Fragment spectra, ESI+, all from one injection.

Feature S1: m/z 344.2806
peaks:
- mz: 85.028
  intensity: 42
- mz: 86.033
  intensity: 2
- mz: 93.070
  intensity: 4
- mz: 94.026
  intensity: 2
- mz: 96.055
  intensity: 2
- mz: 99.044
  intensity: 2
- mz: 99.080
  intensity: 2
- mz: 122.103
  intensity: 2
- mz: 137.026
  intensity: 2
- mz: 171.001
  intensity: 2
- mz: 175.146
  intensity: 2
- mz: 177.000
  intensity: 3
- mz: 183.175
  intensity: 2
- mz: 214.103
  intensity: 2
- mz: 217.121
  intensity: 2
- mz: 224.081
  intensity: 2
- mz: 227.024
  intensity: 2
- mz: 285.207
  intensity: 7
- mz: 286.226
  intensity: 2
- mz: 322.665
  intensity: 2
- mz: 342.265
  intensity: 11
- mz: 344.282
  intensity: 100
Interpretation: The ion is C19H38NO4+. It comes off at 6.4 min.

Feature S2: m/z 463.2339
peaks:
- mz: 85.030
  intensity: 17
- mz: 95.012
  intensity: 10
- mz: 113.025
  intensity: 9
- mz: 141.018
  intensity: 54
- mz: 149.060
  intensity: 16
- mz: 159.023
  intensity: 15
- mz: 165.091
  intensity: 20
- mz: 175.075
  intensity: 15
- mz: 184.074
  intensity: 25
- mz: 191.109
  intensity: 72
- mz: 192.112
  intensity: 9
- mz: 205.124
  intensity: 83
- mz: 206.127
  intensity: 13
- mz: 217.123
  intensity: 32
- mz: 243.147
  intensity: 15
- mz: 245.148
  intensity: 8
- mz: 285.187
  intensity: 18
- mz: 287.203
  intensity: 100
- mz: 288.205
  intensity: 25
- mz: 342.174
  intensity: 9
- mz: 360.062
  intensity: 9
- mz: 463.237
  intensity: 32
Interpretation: The ion is C25H35O8+. It comes off at 6.4 min.

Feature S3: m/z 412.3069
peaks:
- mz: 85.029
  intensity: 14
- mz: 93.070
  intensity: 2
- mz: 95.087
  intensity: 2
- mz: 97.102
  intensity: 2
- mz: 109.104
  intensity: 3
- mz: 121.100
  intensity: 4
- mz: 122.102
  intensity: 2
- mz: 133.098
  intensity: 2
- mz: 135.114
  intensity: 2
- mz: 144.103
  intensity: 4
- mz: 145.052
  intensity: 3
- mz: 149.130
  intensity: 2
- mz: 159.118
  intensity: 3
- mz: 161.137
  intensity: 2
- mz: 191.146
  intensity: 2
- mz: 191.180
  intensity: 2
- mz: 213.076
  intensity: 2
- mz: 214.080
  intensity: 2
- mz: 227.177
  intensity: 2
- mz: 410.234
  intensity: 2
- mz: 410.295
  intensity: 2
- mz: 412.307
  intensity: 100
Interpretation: [M+H]+ of CAR 16:2;O, C23H41NO5 (rule-based lipid annotation). It comes off at 6.4 min.

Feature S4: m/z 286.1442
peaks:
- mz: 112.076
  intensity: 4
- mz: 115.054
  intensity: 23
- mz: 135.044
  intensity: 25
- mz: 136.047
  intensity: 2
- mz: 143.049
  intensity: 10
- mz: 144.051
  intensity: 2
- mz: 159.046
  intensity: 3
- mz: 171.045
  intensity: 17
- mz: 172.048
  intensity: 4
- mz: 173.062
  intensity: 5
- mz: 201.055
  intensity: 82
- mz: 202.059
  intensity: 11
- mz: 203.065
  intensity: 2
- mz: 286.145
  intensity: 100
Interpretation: [M+H]+, C17H19NO3, C(C=CC(=O)N1CCCCC1)=Cc1ccc2c(c1)OCO2, Piperine [level 2]. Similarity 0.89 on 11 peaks. It comes off at 6.5 min.

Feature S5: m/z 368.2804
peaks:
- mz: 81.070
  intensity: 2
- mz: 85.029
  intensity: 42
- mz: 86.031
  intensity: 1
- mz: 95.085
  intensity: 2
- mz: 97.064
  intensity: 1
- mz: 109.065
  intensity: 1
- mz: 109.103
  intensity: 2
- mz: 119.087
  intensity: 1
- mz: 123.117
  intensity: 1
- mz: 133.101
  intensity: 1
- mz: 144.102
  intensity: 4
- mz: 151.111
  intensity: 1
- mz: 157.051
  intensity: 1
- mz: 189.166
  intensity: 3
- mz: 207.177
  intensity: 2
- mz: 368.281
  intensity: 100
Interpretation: Level 3: CAR 14:2 | C21H37NO4 | [M+H]+. It comes off at 6.5 min.

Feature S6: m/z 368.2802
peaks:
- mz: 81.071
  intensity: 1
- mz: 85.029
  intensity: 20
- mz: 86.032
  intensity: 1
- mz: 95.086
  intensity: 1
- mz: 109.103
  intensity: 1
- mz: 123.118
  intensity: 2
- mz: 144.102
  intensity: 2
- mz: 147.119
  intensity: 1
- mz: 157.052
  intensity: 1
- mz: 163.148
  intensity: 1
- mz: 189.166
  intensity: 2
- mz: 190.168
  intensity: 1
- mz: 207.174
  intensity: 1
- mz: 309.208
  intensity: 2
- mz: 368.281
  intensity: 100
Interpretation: Fragments are those of a acylcarnitine. Mass fits CAR 14:2, C21H37NO4, as [M+H]+. It comes off at 6.5 min.

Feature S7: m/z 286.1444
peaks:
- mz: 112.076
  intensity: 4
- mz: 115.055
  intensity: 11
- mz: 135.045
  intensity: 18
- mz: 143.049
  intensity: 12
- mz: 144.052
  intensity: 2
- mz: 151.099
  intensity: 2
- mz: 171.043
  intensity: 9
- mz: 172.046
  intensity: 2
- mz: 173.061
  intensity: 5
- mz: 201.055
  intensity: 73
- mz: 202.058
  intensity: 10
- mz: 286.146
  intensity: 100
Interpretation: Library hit: Piperine; C17H19NO3; [M+H]+; O=C(C=CC=Cc1ccc2c(c1)OCO2)N1CCCCC1. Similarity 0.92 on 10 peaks. It comes off at 6.5 min.

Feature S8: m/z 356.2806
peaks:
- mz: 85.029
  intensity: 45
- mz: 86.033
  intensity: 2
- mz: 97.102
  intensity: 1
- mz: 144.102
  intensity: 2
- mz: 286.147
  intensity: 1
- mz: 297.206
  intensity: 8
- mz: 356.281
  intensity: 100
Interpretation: Level 3: CAR 13:1 | C20H37NO4 | [M+H]+. It comes off at 6.5 min.

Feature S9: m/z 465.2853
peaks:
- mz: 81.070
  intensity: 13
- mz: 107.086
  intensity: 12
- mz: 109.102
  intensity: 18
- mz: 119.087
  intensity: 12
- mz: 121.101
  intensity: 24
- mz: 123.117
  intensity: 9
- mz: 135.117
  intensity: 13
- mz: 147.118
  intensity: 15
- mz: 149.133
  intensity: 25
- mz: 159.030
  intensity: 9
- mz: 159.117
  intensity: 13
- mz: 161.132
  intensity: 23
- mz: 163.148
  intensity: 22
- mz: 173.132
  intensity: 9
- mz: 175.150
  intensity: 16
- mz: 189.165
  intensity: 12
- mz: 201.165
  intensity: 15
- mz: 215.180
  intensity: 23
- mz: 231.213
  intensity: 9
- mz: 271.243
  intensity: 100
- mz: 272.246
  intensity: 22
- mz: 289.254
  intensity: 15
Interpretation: The ion is C26H41O7+. It comes off at 6.5 min.

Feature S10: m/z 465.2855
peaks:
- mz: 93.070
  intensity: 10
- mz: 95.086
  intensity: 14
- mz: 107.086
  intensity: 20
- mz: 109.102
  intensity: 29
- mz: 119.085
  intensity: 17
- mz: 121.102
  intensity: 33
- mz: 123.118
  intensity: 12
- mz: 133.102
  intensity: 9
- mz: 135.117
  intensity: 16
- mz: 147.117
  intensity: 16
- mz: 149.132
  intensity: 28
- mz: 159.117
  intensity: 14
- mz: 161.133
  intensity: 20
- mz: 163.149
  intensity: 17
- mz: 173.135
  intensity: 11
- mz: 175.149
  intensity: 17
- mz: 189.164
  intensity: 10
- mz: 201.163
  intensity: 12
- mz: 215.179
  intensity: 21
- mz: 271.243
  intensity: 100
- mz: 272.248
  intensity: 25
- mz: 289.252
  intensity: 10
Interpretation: The ion is C26H41O7+. It comes off at 6.5 min.

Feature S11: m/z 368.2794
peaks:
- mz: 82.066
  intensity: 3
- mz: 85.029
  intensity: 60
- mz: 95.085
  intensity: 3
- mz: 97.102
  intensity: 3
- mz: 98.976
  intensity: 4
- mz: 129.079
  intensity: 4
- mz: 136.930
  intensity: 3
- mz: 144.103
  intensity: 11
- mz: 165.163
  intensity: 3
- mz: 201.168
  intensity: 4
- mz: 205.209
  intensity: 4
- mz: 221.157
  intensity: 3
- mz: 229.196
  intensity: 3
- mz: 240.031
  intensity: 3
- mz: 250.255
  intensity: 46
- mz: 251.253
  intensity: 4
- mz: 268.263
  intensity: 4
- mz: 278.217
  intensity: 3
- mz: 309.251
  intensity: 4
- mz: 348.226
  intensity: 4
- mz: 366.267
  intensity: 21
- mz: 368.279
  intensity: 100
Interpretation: Lipid: CAR 14:2 (C21H37NO4, [M+H]+). It comes off at 6.6 min.

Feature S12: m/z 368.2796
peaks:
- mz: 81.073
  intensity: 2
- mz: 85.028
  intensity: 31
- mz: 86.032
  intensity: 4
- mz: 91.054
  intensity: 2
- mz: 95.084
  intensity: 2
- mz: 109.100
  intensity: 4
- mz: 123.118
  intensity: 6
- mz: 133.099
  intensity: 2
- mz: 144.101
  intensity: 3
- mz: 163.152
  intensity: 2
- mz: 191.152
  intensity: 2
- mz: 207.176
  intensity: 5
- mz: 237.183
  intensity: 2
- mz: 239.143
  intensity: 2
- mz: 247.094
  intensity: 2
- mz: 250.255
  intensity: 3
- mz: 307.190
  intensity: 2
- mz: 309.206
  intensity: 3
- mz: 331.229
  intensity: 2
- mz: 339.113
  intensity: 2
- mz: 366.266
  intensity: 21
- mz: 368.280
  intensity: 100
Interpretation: The ion is C21H38NO4+. It comes off at 6.6 min.

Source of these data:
Organism: Homo sapiens
Mass spectrometer: maXis 4G
Preparation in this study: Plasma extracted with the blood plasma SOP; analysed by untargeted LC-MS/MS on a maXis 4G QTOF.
Clinical group: healthy
Material: blood plasma
Dataset: Nobel twin study blood plasma
Tags: blood, serum, twins, NAFLD, Cirrhosis
Accession: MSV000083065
